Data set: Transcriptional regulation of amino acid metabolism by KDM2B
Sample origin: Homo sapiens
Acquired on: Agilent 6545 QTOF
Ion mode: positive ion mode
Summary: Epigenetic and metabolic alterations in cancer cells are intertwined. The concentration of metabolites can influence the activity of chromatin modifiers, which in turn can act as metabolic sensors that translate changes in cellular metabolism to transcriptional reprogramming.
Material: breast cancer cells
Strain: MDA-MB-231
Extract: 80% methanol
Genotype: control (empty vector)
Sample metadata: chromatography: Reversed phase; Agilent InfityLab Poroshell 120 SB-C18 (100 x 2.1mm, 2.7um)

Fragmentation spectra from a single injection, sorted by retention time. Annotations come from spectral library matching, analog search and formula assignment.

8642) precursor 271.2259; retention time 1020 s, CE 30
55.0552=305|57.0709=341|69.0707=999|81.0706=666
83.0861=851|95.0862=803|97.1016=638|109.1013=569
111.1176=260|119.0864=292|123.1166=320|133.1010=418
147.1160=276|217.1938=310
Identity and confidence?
Level 3: related to the [M+H]+ ion of 12-Hydroxy lauric acid, O=C(O)CCCCCCCCCCCO, with +C4H6 (+54.0470 Da). Ion C16H31O3+, neutral C16H30O3. The formula is firmer than the structure.
Peak formulas, by exact mass: 55.0552 C4H7+; 57.0709 C4H9+; 69.0707 C5H9+; 81.0706 C6H9+; 83.0861 C6H11+; 95.0862 C7H11+; 97.1016 C7H13+; 109.1013 C8H13+; 111.1176 C8H15+; 123.1166 C9H15+; 133.1010 C10H13+

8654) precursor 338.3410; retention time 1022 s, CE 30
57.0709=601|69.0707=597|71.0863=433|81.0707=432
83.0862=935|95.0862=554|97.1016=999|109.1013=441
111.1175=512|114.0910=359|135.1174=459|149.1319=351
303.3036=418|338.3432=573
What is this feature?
Composition C22H44NO+; not identified further. May be an in-source fragment. (p = 1.00).
Peak formulas, by exact mass: 57.0709 C4H9+; 69.0707 C5H9+; 71.0863 C5H11+; 81.0707 C6H9+; 83.0862 C6H11+; 95.0862 C7H11+; 97.1016 C7H13+; 109.1013 C8H13+; 111.1175 C8H15+; 114.0910 C6H12NO+; 135.1174 C10H15+; 338.3432 C22H44NO+ (precursor)

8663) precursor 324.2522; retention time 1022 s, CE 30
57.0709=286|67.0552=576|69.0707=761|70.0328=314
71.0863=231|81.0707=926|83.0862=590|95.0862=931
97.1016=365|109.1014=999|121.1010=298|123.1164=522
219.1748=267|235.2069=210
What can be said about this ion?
Composition C19H34NO3+; not identified further. (p = 0.95).
Peak formulas, by exact mass: 57.0709 C4H9+; 67.0552 C5H7+; 69.0707 C5H9+; 71.0863 C5H11+; 81.0707 C6H9+; 83.0862 C6H11+; 95.0862 C7H11+; 97.1016 C7H13+; 109.1014 C8H13+; 121.1010 C9H13+; 123.1164 C9H15+; 219.1748 C15H23O+; 235.2069 C16H27O+ (C3H7NO2 lost)

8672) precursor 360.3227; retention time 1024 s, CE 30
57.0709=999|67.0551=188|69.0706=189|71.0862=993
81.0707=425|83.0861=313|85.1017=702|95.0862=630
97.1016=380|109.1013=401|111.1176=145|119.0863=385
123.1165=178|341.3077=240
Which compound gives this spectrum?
Composition C22H43NNaO+; not identified further. This ion alone may not settle the call. (p = 0.91).
Peak formulas, by exact mass: 57.0709 C4H9+; 67.0551 C5H7+; 69.0706 C5H9+; 71.0862 C5H11+; 81.0707 C6H9+; 83.0861 C6H11+; 85.1017 C6H13+; 95.0862 C7H11+; 97.1016 C7H13+; 109.1013 C8H13+; 111.1176 C8H15+; 119.0863 C9H11+; 123.1165 C9H15+

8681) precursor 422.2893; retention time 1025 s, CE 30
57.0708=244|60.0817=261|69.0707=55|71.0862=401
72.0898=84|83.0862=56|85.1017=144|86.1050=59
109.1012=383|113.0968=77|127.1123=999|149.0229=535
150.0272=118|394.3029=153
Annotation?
Composition C24H40NO5+; not identified further. (p = 0.94).
Peak formulas, by exact mass: 57.0708 C4H9+; 69.0707 C5H9+; 71.0862 C5H11+; 83.0862 C6H11+; 85.1017 C6H13+; 109.1012 C8H13+; 113.0968 C7H13O+; 127.1123 C8H15O+; 149.0229 C8H5O3+

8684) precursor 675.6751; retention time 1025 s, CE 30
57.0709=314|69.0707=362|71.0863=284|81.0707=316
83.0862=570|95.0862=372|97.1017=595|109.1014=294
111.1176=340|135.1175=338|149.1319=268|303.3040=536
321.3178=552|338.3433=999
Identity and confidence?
Composition C44H87N2O2+; not identified further. Class: Fatty Acyls. (p = 0.99).
Peak formulas, by exact mass: 57.0709 C4H9+; 69.0707 C5H9+; 71.0863 C5H11+; 81.0707 C6H9+; 83.0862 C6H11+; 95.0862 C7H11+; 97.1017 C7H13+; 109.1014 C8H13+; 111.1176 C8H15+; 135.1175 C10H15+; 338.3433 C22H44NO+

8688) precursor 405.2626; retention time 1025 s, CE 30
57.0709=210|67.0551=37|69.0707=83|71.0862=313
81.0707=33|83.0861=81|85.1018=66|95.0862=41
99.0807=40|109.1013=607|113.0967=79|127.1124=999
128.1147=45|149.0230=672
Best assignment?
C24H37O5+; most likely C24H36O5 as [M+H]+. No structure assigned. Class: Benzene and substituted derivatives. (p = 0.96).
Peak formulas, by exact mass: 57.0709 C4H9+; 69.0707 C5H9+; 71.0862 C5H11+; 83.0861 C6H11+; 85.1018 C6H13+; 95.0862 C7H11+; 109.1013 C8H13+; 113.0967 C7H13O+; 127.1124 C8H15O+; 149.0230 C8H5O3+

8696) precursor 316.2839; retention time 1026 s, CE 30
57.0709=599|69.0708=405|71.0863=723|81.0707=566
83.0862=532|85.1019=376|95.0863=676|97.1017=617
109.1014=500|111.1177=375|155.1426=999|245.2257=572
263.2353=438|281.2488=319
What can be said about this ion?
C18H38NO3+; most likely C18H34O3 as [M+NH4]+. No structure assigned. (p = 0.92).
Peak formulas, by exact mass: 57.0709 C4H9+; 69.0708 C5H9+; 71.0863 C5H11+; 81.0707 C6H9+; 83.0862 C6H11+; 85.1019 C6H13+; 95.0863 C7H11+; 97.1017 C7H13+; 109.1014 C8H13+; 111.1177 C8H15+; 155.1426 C10H19O+; 281.2488 C18H33O2+ (H2O + NH3 lost)

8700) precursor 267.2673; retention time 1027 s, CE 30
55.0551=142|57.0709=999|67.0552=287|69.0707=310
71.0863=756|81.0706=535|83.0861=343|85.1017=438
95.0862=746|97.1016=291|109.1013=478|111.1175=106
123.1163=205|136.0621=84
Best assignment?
Composition C18H35O+; not identified further. (p = 1.00).
Ranked candidates for C18H34O [M+H]+: octadec-1-yn-3-ol, C#CC(O)CCCCCCCCCCCCCCC, p=0.05; octadec-1-en-5-one, C=CCCC(=O)CCCCCCCCCCCCC, p=0.05; octadec-17-en-6-one, C=CCCCCCCCCCCC(=O)CCCCC, p=0.04; none of these, p=0.86
Peak formulas, by exact mass: 55.0551 C4H7+; 57.0709 C4H9+; 67.0552 C5H7+; 69.0707 C5H9+; 71.0863 C5H11+; 81.0706 C6H9+; 83.0861 C6H11+; 85.1017 C6H13+; 95.0862 C7H11+; 97.1016 C7H13+; 109.1013 C8H13+; 111.1175 C8H15+; 123.1163 C9H15+

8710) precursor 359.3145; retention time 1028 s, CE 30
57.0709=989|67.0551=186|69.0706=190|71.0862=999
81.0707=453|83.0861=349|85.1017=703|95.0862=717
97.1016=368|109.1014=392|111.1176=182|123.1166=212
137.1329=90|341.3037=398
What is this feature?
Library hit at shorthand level: MG 18:0 | C21H42O4 | [M+H]+. The spectrum gives chain length, not branching or attachment site. (monoacylglycerol).
Peak formulas, by exact mass: 57.0709 C4H9+; 67.0551 C5H7+; 69.0706 C5H9+; 71.0862 C5H11+; 81.0707 C6H9+; 83.0861 C6H11+; 85.1017 C6H13+; 95.0862 C7H11+; 97.1016 C7H13+; 109.1014 C8H13+; 111.1176 C8H15+; 123.1166 C9H15+; 137.1329 C10H17+

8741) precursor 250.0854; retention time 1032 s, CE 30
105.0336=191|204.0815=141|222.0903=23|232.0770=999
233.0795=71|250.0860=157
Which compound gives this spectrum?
Composition C16H12NO2+; not identified further. (p = 1.00).
Peak formulas, by exact mass: 105.0336 C7H5O+; 204.0815 C15H10N+ (CH2O2 lost); 232.0770 C16H10NO+ (H2O lost); 250.0860 C16H12NO2+ (precursor)

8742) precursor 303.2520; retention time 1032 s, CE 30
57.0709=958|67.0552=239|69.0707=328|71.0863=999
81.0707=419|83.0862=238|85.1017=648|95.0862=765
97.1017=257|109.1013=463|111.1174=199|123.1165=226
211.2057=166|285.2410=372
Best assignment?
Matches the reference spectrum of MG 14:0: C17H34O4, ion [M+H]+. The spectrum gives chain length, not branching or attachment site. Class: monoacylglycerol.
Peak formulas, by exact mass: 57.0709 C4H9+; 67.0552 C5H7+; 69.0707 C5H9+; 71.0863 C5H11+; 81.0707 C6H9+; 83.0862 C6H11+; 85.1017 C6H13+; 95.0862 C7H11+; 97.1017 C7H13+; 109.1013 C8H13+; 111.1174 C8H15+; 123.1165 C9H15+; 211.2057 C14H27O+ (C3H8O3 lost)

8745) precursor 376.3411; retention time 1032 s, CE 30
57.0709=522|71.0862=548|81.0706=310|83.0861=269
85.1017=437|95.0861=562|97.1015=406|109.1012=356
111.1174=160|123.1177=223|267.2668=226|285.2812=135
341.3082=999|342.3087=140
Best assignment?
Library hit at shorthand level: MG 18:0 | C21H42O4 | [M+NH4]+. Class: monoacylglycerol.
Peak formulas, by exact mass: 71.0862 C5H11+; 81.0706 C6H9+; 83.0861 C6H11+; 85.1017 C6H13+; 95.0861 C7H11+; 97.1015 C7H13+; 109.1012 C8H13+; 111.1174 C8H15+; 123.1177 C9H15+

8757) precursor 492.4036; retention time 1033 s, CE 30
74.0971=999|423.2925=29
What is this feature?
Tentative composition C30H54NO4+. (p = 0.82)

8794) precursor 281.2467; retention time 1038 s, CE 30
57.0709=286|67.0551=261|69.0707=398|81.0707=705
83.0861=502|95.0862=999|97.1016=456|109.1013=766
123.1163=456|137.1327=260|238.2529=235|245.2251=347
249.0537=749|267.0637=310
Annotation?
Composition C18H33O2+; not identified further. (p = 1.00).
Peak formulas, by exact mass: 57.0709 C4H9+; 67.0551 C5H7+; 69.0707 C5H9+; 81.0707 C6H9+; 83.0861 C6H11+; 95.0862 C7H11+; 97.1016 C7H13+; 109.1013 C8H13+; 123.1163 C9H15+; 137.1327 C10H17+

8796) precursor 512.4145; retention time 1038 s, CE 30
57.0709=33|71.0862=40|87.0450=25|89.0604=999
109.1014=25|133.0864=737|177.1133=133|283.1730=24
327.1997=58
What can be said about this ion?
C26H58NO8+; most likely C26H54O8 as [M+NH4]+. No structure assigned. Class: Organooxygen compounds. (p = 0.95).
Ranked candidates for C26H54O8 [M+NH4]+: Dodecylheptaglycol, CCCCCCCCCCCCOCCOCCOCCOCCOCCOCCOCCO, p=0.30; CCCCCCCCCCC(C)OCCOCCOCCOCCOCCOCCOCCO (in silico), p=0.05; none of these, p=0.65
Peak formulas, by exact mass: 71.0862 C5H11+; 89.0604 C4H9O2+; 133.0864 C6H13O3+; 177.1133 C8H17O4+

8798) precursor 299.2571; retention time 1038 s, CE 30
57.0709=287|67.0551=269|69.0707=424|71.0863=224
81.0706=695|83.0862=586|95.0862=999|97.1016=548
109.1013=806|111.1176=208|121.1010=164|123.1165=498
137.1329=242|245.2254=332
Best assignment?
Composition C18H35O3+; not identified further. Class: Fatty Acyls. (p = 1.00).
Peak formulas, by exact mass: 57.0709 C4H9+; 67.0551 C5H7+; 69.0707 C5H9+; 71.0863 C5H11+; 81.0706 C6H9+; 83.0862 C6H11+; 95.0862 C7H11+; 97.1016 C7H13+; 109.1013 C8H13+; 111.1176 C8H15+; 121.1010 C9H13+; 123.1165 C9H15+; 137.1329 C10H17+

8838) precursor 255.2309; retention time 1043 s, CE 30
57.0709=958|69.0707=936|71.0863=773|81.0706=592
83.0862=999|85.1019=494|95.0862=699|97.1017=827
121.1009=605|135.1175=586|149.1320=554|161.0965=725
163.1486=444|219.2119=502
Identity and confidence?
Composition C16H31O2+; not identified further. (p = 1.00).
Peak formulas, by exact mass: 57.0709 C4H9+; 69.0707 C5H9+; 71.0863 C5H11+; 81.0706 C6H9+; 83.0862 C6H11+; 85.1019 C6H13+; 95.0862 C7H11+; 97.1017 C7H13+; 121.1009 C9H13+; 135.1175 C10H15+; 219.2119 C16H27+ (2 H2O lost)

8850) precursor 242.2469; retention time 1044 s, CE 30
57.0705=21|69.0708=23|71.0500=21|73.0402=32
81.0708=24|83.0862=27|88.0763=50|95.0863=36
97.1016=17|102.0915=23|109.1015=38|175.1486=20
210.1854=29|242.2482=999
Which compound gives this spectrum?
C15H32NO+; most likely C15H31NO as [M+H]+. No structure assigned. (p = 0.91).
Peak formulas, by exact mass: 57.0705 C4H9+; 69.0708 C5H9+; 71.0500 C4H7O+; 81.0708 C6H9+; 83.0862 C6H11+; 88.0763 C4H10NO+; 95.0863 C7H11+; 97.1016 C7H13+; 102.0915 C5H12NO+; 109.1015 C8H13+; 242.2482 C15H32NO+ (precursor)

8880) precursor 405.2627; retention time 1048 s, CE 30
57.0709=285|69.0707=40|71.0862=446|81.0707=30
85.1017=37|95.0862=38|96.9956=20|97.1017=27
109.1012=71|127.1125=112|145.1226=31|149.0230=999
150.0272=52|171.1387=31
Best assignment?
Composition C24H37O5+; not identified further. (p = 0.93).
Peak formulas, by exact mass: 57.0709 C4H9+; 69.0707 C5H9+; 71.0862 C5H11+; 109.1012 C8H13+; 127.1125 C8H15O+; 149.0230 C8H5O3+
